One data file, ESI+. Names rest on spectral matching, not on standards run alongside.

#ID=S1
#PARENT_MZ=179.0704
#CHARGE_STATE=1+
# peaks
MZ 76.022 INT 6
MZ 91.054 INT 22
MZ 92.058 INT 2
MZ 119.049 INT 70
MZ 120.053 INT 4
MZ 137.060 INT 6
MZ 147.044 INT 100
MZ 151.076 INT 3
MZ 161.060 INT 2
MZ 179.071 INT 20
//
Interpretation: Ion formula C10H11O3+; adduct and structure open. RT 2.9 min.
Fragment ions: 91.054 = C7H7+ (C3H4O3 lost); 119.049 = C8H7O+ (C2H4O2 lost); 137.060 = C8H9O2+ (C2H2O lost); 147.044 = C9H7O2+ (CH4O lost); 179.071 = C10H11O3+ (precursor)
Chance of each structure for C10H10O3 [M+H]+: Methyl 4-hydroxycinnamate, COC(=O)C=Cc1ccc(O)cc1, p=0.30; Coniferyl aldehyde, COc1cc(C=CC=O)ccc1O, p=0.12; something else, p=0.58

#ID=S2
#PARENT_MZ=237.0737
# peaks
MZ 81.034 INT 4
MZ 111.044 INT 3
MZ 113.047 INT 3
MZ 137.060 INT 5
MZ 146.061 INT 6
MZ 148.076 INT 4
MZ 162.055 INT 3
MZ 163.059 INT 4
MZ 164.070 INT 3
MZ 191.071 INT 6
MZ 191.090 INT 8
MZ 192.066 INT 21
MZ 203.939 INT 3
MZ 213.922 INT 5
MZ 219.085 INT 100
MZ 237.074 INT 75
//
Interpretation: No confident match or formula. RT 3.2 min.

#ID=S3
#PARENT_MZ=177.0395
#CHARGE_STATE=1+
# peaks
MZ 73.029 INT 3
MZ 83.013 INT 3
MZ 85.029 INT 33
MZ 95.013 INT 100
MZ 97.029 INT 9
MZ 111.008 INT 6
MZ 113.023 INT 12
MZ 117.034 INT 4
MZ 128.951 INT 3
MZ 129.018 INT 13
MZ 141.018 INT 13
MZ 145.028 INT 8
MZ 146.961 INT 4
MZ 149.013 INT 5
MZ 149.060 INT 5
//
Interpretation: [M+H]+ of C6H8O6. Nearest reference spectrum Ascorbic acid, O=C1OC(C(O)CO)C(O)=C1O; the fit is partial, so an isomer is as likely. The isomer OCC(O)c1oc(O)c(O)c1O fits about as well. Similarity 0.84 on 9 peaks. RT 3.0 min.
Fragment ions: 73.029 = C3H5O2+; 83.013 = C4H3O2+ (C2H6O4 lost); 85.029 = C4H5O2+ (C2H4O4 lost); 95.013 = C5H3O2+ (CH6O4 lost); 97.029 = C5H5O2+ (CH4O4 lost); 111.008 = C5H3O3+ (CH6O3 lost); 113.023 = C5H5O3+ (CH2O2 + H2O lost); 129.018 = C5H5O4+ (CH4O2 lost); 141.018 = C6H5O4+ (2 H2O lost)

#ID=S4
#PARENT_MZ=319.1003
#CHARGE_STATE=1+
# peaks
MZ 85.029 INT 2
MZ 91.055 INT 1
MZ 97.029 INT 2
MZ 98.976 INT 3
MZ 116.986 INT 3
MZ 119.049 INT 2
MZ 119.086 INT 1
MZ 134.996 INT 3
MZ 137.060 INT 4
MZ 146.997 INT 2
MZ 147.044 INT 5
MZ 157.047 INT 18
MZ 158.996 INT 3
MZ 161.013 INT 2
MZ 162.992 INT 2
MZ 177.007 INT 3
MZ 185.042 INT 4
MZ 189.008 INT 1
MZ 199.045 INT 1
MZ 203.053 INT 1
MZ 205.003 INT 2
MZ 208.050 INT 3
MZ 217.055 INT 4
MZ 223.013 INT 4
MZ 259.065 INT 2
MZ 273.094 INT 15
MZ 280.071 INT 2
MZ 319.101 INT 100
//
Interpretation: Ion C11H20NaO9+, likely [M+Na]+ of C11H20O9; structure open. RT 3.0 min.
Fragment ions: 85.029 = C4H5O2+; 91.055 = C7H7+; 97.029 = C5H5O2+; 119.049 = C8H7O+; 119.086 = C9H11+; 137.060 = C8H9O2+; 147.044 = C9H7O2+; 157.047 = C5H10NaO4+; 185.042 = C6H10NaO5+; 199.045 = C5H11O8+; 203.053 = C6H12NaO6+; 217.055 = C5H13O9+; 273.094 = C10H18NaO7+ (CH2O2 lost); 319.101 = C11H20NaO9+ (precursor)

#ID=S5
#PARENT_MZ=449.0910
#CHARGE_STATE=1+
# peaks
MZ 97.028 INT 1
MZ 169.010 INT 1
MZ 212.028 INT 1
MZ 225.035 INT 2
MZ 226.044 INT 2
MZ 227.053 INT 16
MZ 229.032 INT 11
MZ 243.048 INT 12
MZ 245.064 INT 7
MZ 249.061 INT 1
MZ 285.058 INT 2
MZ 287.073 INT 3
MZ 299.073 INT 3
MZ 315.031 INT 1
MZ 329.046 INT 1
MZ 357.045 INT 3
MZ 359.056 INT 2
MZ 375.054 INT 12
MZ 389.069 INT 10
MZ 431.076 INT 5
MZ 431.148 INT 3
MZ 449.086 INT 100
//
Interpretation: Unassigned. RT 3.5 min.

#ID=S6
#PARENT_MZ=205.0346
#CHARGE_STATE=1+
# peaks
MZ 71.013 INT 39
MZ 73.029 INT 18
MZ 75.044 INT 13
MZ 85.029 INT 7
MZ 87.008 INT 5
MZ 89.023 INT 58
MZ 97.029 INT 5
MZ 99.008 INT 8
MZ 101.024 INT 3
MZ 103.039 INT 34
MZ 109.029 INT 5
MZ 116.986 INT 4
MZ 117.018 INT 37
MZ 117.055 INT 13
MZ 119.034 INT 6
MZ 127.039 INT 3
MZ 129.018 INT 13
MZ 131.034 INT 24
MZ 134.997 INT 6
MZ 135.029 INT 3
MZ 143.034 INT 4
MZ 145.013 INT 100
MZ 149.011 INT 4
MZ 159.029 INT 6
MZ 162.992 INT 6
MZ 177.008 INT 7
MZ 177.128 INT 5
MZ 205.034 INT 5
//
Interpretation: Best ion formula, uncertain: C7H9O7+. RT 3.9 min.
Fragment ions: 71.013 = C3H3O2+; 73.029 = C3H5O2+; 75.044 = C3H7O2+; 85.029 = C4H5O2+; 87.008 = C3H3O3+; 89.023 = C3H5O3+; 97.029 = C5H5O2+; 99.008 = C4H3O3+; 103.039 = C4H7O3+; 109.029 = C6H5O2+ (CH4O5 lost); 117.018 = C4H5O4+ (C3H4O3 lost); 117.055 = C5H9O3+ (C2O4 lost); 119.034 = C4H7O4+ (C3H2O3 lost); 129.018 = C5H5O4+ (C2H4O3 lost); 131.034 = C5H7O4+ (C2H2O3 lost); 145.013 = C5H5O5+ (C2H4O2 lost); 159.029 = C6H7O5+ (CH2O2 lost); 205.034 = C7H9O7+ (precursor)

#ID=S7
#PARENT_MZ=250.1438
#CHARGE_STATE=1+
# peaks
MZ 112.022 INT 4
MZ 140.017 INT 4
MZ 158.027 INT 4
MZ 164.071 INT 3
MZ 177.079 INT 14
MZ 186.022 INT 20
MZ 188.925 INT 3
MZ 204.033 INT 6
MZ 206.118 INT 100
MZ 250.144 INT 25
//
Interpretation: Ion formula C14H20NO3+; adduct and structure open. RT 4.1 min.
Fragment ions: 177.079 = C10H11NO2+•; 206.118 = C12H16NO2+ (C2H4O lost); 250.144 = C14H20NO3+ (precursor)

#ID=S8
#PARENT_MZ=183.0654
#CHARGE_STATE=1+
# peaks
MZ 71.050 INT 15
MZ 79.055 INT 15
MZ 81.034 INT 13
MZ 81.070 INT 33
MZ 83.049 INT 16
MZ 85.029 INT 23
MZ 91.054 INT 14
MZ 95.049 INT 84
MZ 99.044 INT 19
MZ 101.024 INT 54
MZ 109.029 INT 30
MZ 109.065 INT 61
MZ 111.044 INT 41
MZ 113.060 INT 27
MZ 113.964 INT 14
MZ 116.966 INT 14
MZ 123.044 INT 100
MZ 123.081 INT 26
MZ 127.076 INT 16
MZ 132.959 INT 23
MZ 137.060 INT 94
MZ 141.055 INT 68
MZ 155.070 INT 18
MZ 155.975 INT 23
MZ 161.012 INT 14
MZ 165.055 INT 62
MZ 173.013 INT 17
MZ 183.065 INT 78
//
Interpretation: Ion formula C9H11O4+; adduct and structure open. RT 3.9 min.
Fragment ions: 71.050 = C4H7O+; 79.055 = C6H7+; 81.034 = C5H5O+; 81.070 = C6H9+; 83.049 = C5H7O+; 85.029 = C4H5O2+ (C5H6O2 lost); 91.054 = C7H7+ (C2H4O4 lost); 95.049 = C6H7O+ (C3H4O3 lost); 99.044 = C5H7O2+ (C4H4O2 lost); 101.024 = C4H5O3+ (C5H6O lost); 109.029 = C6H5O2+ (C3H6O2 lost); 109.065 = C7H9O+ (C2H2O3 lost); 111.044 = C6H7O2+ (C3H4O2 lost); 113.060 = C6H9O2+ (C3H2O2 lost); 123.044 = C7H7O2+ (C2H4O2 lost); 127.076 = C7H11O2+ (C2O2 lost); 137.060 = C8H9O2+ (CH2O2 lost); 141.055 = C7H9O3+ (C2H2O lost); 155.070 = C8H11O3+ (CO lost); 165.055 = C9H9O3+ (H2O lost); 183.065 = C9H11O4+ (precursor)

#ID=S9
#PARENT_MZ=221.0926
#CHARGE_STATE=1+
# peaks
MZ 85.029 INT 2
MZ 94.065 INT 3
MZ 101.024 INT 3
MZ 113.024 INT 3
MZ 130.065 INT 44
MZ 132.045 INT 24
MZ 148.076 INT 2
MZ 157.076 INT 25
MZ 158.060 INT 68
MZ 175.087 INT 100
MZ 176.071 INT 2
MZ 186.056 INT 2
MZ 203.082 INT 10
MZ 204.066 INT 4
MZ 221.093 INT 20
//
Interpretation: Ion C11H13N2O3+, likely [M+H]+ of C11H12N2O3; structure open. Likely class: Indoles and derivatives. RT 2.7 min.
Fragment ions: 130.065 = C9H8N+ (C2H5NO3 lost); 132.045 = C8H6NO+ (C3H7NO2 lost); 157.076 = C10H9N2+ (CH2O2 + H2O lost); 158.060 = C10H8NO+ (CH5NO2 lost); 175.087 = C10H11N2O+ (CH2O2 lost); 203.082 = C11H11N2O2+ (H2O lost); 221.093 = C11H13N2O3+ (precursor)
Chance of each structure for C11H12N2O3 [M+H]+: Oxindolylalanine, NC(CC1C(=O)Nc2ccccc21)C(=O)O, p=0.38; O=C(O)C1CC2c3ccccc3NOC2N1, p=0.04; 2-(3-amino-2-oxo-3,4-dihydro-1H-quinolin-4-yl)acetic acid, NC1C(=O)Nc2ccccc2C1CC(=O)O, p=0.04; O=C(O)C1CC2(O)c3ccccc3NC2N1, p=0.03; something else, p=0.51

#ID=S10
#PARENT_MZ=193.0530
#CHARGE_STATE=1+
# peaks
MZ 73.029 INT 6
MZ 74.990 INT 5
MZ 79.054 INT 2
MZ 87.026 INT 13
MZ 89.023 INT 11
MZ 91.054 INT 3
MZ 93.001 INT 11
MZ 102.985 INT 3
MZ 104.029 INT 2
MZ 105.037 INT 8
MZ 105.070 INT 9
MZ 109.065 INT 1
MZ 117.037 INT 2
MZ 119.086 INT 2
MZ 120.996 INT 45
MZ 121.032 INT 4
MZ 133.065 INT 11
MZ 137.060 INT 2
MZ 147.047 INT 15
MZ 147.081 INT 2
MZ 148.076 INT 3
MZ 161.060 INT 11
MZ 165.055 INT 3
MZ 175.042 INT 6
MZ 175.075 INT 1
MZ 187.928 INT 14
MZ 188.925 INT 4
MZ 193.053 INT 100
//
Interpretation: Ion formula C7H13O4S+; adduct and structure open. This ion alone may not settle the call. RT 4.2 min.
Fragment ions: 73.029 = C3H5O2+; 74.990 = C2H3OS+; 79.054 = C6H7+; 87.026 = C4H7S+; 89.023 = C3H5O3+; 91.054 = C7H7+; 93.001 = C2H5O2S+; 102.985 = C3H3O2S+ (C4H10O2 lost); 105.037 = C4H9OS+ (C3H4O3 lost); 117.037 = C5H9OS+ (C2H4O3 lost); 120.996 = C3H5O3S+ (C4H8O lost); 121.032 = C4H9O2S+ (C3H4O2 lost); 147.047 = C6H11O2S+ (CH2O2 lost); 175.042 = C7H11O3S+ (H2O lost); 193.053 = C7H13O4S+ (precursor)

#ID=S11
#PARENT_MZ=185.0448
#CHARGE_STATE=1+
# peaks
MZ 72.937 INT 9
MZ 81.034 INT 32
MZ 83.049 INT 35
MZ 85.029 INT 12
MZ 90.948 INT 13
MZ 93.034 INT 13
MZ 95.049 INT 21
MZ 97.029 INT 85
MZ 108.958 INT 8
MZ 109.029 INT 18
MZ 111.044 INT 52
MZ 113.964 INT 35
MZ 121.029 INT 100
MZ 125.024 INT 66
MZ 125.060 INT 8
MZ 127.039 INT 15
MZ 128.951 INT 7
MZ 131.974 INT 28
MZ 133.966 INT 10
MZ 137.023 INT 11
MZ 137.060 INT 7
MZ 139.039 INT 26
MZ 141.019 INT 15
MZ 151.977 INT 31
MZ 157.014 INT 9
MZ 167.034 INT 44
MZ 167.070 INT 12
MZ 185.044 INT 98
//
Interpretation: Ion formula C8H9O5+; adduct and structure open. RT 2.6 min.
Fragment ions: 81.034 = C5H5O+; 83.049 = C5H7O+; 85.029 = C4H5O2+; 93.034 = C6H5O+ (C2H4O4 lost); 95.049 = C6H7O+ (C2H2O4 lost); 97.029 = C5H5O2+ (C3H4O3 lost); 109.029 = C6H5O2+ (C2H4O3 lost); 111.044 = C6H7O2+ (C2H2O3 lost); 121.029 = C7H5O2+ (CH2O2 + H2O lost); 125.024 = C6H5O3+ (C2H4O2 lost); 127.039 = C6H7O3+ (C2H2O2 lost); 137.023 = C7H5O3+ (CH4O2 lost); 139.039 = C7H7O3+ (CH2O2 lost); 141.019 = C6H5O4+ (C2H4O lost); 157.014 = C6H5O5+ (C2H4 lost); 167.034 = C8H7O4+ (H2O lost); 185.044 = C8H9O5+ (precursor)

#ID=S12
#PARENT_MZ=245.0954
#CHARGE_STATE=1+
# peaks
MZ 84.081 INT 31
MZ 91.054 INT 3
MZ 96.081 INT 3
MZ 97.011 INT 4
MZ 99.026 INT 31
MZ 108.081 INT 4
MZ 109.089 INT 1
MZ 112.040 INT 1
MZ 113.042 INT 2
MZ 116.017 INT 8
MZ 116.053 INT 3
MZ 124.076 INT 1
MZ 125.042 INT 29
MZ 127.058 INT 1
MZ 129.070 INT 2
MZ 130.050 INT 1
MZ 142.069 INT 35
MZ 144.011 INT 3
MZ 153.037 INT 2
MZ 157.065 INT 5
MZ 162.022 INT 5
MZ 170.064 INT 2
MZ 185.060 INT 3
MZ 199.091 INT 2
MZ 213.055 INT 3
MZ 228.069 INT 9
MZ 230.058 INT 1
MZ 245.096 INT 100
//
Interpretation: Ion formula C10H17N2O3S+; adduct and structure open. RT 4.2 min.
Fragment ions: 84.081 = C5H10N+; 91.054 = C7H7+; 96.081 = C6H10N+; 97.011 = C5H5S+; 99.026 = C5H7S+; 108.081 = C7H10N+; 113.042 = C6H9S+; 116.017 = C4H6NOS+; 116.053 = C5H10NS+; 125.042 = C7H9S+; 129.070 = C10H9+; 142.069 = C7H12NS+; 144.011 = C5H6NO2S+; 153.037 = C8H9OS+ (C2H8N2O2 lost); 162.022 = C5H8NO3S+ (C5H9N lost); 170.064 = C8H12NOS+ (C2H5NO2 lost); 199.091 = C9H15N2OS+ (CH2O2 lost); 228.069 = C10H14NO3S+ (NH3 lost); 245.096 = C10H17N2O3S+ (precursor)

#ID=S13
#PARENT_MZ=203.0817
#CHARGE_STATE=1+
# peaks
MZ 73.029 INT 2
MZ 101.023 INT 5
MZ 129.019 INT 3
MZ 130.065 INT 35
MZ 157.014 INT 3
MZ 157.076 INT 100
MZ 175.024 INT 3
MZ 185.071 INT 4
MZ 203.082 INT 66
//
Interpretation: Ion formula C11H11N2O2+; adduct and structure open. RT 2.7 min.
Fragment ions: 130.065 = C9H8N+ (C2H3NO2 lost); 157.076 = C10H9N2+ (CH2O2 lost); 185.071 = C11H9N2O+ (H2O lost); 203.082 = C11H11N2O2+ (precursor)
Chance of each structure for C11H10N2O2 [M+H]+: Imino-tryptophan, N=C(Cc1c[nH]c2ccccc12)C(=O)O, p=0.10; something else, p=0.90

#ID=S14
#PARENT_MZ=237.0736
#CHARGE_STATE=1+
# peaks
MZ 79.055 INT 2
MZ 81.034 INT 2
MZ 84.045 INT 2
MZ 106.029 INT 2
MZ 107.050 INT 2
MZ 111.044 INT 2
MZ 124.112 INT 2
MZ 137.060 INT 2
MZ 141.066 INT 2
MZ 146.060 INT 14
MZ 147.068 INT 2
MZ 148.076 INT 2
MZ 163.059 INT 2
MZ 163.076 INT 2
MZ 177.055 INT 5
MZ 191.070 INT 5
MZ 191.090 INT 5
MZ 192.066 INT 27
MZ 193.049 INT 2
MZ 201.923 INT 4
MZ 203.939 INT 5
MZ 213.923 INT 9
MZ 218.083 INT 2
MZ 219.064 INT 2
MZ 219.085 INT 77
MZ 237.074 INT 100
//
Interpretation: Unknown. RT 3.3 min.

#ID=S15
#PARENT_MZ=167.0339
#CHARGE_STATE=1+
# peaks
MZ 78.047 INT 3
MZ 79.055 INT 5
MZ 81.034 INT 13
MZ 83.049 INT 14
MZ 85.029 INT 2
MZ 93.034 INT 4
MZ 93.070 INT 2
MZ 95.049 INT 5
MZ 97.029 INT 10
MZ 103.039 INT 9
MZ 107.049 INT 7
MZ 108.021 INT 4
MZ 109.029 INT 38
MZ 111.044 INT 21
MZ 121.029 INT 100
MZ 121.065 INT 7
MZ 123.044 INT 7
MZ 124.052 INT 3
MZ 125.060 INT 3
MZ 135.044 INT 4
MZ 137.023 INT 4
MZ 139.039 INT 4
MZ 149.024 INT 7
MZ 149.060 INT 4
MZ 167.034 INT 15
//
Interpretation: Ion formula C8H7O4+; adduct and structure open. Possibly an in-source product of S11. RT 2.6 min.
Fragment ions: 79.055 = C6H7+ (C2O4 lost); 81.034 = C5H5O+ (C3H2O3 lost); 83.049 = C5H7O+ (C3O3 lost); 93.034 = C6H5O+ (C2H2O3 lost); 95.049 = C6H7O+ (C2O3 lost); 97.029 = C5H5O2+ (C3H2O2 lost); 109.029 = C6H5O2+ (C2H2O2 lost); 111.044 = C6H7O2+ (C2O2 lost); 121.029 = C7H5O2+ (CH2O2 lost); 123.044 = C7H7O2+ (CO2 lost); 149.024 = C8H5O3+ (H2O lost); 167.034 = C8H7O4+ (precursor)

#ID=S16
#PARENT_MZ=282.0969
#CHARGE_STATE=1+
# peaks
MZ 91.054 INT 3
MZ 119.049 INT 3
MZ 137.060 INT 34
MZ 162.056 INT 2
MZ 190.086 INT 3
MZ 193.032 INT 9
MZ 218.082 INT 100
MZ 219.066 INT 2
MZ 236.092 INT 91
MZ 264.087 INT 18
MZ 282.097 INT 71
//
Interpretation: Ion C13H16NO6+, likely [M+H]+ of C13H15NO6; structure open. RT 3.2 min.
Fragment ions: 137.060 = C8H9O2+; 218.082 = C12H12NO3+ (CH2O2 + H2O lost); 236.092 = C12H14NO4+ (CH2O2 lost); 264.087 = C13H14NO5+ (H2O lost); 282.097 = C13H16NO6+ (precursor)
Chance of each structure for C13H15NO6 [M+H]+: O=C(O)CCC(=NCCc1ccc(O)c(O)c1)C(=O)O (in silico), p=0.09; O=C(O)C(Cc1ccc(O)c(O)c1)N1CC(O)CC1=O, p=0.08; O=C(CCC(=O)C(=O)O)NCCc1ccc(O)c(O)c1 (in silico), p=0.04; C=CC1=C(C=CO)C(=O)N(C(CCC(=O)O)C(=O)O)C1, p=0.03; something else, p=0.76

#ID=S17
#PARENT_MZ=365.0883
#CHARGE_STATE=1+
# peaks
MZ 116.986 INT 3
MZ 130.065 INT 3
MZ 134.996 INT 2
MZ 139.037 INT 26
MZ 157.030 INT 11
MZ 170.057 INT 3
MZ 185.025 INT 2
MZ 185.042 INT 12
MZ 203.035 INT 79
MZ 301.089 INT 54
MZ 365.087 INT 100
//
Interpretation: Ion C12H22NaO9S+, likely [M+Na]+ of C12H22O9S; structure open. Likely class: Fatty Acyls. RT 2.9 min.
Fragment ions: 139.037 = C5H8NaO3+; 157.030 = C5H10NaO2S+; 203.035 = C6H12NaO4S+; 301.089 = C11H18NaO8+ (CH4OS lost); 365.087 = C12H22NaO9S+ (precursor)
Chance of each structure for C12H22O9S [M+Na]+: C[S+]([O-])CCCC(OC1OC(CO)C(O)C(O)C1O)C(=O)O (in silico), p=0.11; something else, p=0.89

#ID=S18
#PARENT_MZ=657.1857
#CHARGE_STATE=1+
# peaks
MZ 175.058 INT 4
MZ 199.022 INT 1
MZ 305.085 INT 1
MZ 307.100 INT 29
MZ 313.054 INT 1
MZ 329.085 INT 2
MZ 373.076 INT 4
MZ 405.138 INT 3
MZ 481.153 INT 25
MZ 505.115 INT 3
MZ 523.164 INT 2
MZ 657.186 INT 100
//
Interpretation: Ion C23H38NaO20+, likely [M+Na]+ of C23H38O20; structure open. RT 3.3 min.
Fragment ions: 175.058 = C5H12NaO5+; 307.100 = C10H20NaO9+; 329.085 = C12H18NaO9+; 373.076 = C13H18NaO11+; 481.153 = C17H30NaO14+; 505.115 = C18H26NaO15+; 657.186 = C23H38NaO20+ (precursor)

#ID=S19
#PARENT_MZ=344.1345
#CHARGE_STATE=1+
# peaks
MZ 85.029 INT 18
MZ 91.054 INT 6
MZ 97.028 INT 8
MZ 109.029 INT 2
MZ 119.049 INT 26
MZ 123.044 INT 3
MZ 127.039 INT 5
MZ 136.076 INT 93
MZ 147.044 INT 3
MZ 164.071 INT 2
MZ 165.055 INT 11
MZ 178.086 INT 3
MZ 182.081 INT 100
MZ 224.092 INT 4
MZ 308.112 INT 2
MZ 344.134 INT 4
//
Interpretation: Ion formula C15H22NO8+; adduct and structure open. Likely class: Carboxylic acids and derivatives. RT 3.4 min.
Fragment ions: 85.029 = C4H5O2+; 91.054 = C7H7+; 97.028 = C5H5O2+; 119.049 = C8H7O+; 127.039 = C6H7O3+; 136.076 = C8H10NO+; 165.055 = C9H9O3+; 182.081 = C9H12NO3+; 224.092 = C11H14NO4+; 344.134 = C15H22NO8+ (precursor)

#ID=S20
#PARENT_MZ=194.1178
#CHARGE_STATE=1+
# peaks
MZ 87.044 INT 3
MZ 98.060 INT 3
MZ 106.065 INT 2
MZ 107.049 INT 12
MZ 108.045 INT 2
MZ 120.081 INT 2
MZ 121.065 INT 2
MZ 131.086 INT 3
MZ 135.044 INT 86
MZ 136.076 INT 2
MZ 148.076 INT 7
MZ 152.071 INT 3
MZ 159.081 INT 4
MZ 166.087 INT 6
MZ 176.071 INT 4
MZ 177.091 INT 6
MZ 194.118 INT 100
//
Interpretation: Ion formula C11H16NO2+; adduct and structure open. RT 2.7 min.
Fragment ions: 98.060 = C5H8NO+ (C6H8O lost); 107.049 = C7H7O+ (C4H9NO lost); 135.044 = C8H7O2+ (C3H9N lost); 148.076 = C9H10NO+ (C2H6O lost); 159.081 = C11H11O+ (H2O + NH3 lost); 166.087 = C9H12NO2+ (C2H4 lost); 177.091 = C11H13O2+ (NH3 lost); 194.118 = C11H16NO2+ (precursor)

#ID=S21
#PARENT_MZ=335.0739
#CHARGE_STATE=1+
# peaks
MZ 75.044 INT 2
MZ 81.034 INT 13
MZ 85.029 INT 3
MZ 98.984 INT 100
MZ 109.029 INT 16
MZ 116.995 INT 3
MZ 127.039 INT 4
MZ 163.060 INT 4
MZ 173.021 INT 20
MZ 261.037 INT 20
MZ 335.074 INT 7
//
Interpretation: Ion C9H20O11P+, likely [M+H]+ of C9H19O11P; structure open. RT 4.0 min.
Fragment ions: 81.034 = C5H5O+; 98.984 = H4O4P+; 109.029 = C6H5O2+; 163.060 = C6H11O5+; 173.021 = C3H10O6P+; 261.037 = C6H14O9P+ (C3H6O2 lost); 335.074 = C9H20O11P+ (precursor)
Chance of each structure for C9H19O11P [M+H]+: Glycerylphosphoinositol, O=P(O)(OCC(O)CO)OC1C(O)C(O)C(O)C(O)C1O, p=0.39; O=P(O)(OCC(O)CO)OC1OC(CO)C(O)C(O)C1O, p=0.04; O=P(O)(OC(CO)CO)OC1C(O)C(O)C(O)C(O)C1O (in silico), p=0.03; something else, p=0.54

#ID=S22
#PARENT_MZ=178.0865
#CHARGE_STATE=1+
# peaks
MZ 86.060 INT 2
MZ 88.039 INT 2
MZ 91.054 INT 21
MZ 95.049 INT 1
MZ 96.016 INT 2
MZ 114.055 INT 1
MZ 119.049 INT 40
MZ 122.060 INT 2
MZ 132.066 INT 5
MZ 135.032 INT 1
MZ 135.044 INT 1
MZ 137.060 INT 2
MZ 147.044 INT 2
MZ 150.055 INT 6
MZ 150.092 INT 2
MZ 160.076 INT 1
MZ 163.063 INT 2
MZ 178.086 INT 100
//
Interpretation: Ion formula C10H12NO2+; adduct and structure open. RT 3.0 min.
Fragment ions: 86.060 = C4H8NO+ (C6H4O lost); 88.039 = C3H6NO2+ (C7H6 lost); 91.054 = C7H7+ (C3H5NO2 lost); 119.049 = C8H7O+ (C2H5NO lost); 122.060 = C7H8NO+ (C3H4O lost); 147.044 = C9H7O2+ (CH5N lost); 150.055 = C8H8NO2+ (C2H4 lost); 178.086 = C10H12NO2+ (precursor)
Chance of each structure for C10H13NO3 [M+H-H2O]+: N-Acetyldopamine, CC(=O)NCCc1ccc(O)c(O)c1, p=0.30; something else, p=0.70

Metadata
Source given for the study: Solanum lycopersicum
Acquired on: Q Exactive
Method: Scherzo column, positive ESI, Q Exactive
Extract: methanol-water (1:1)
Title: Tomato Endophyte Positive Mode
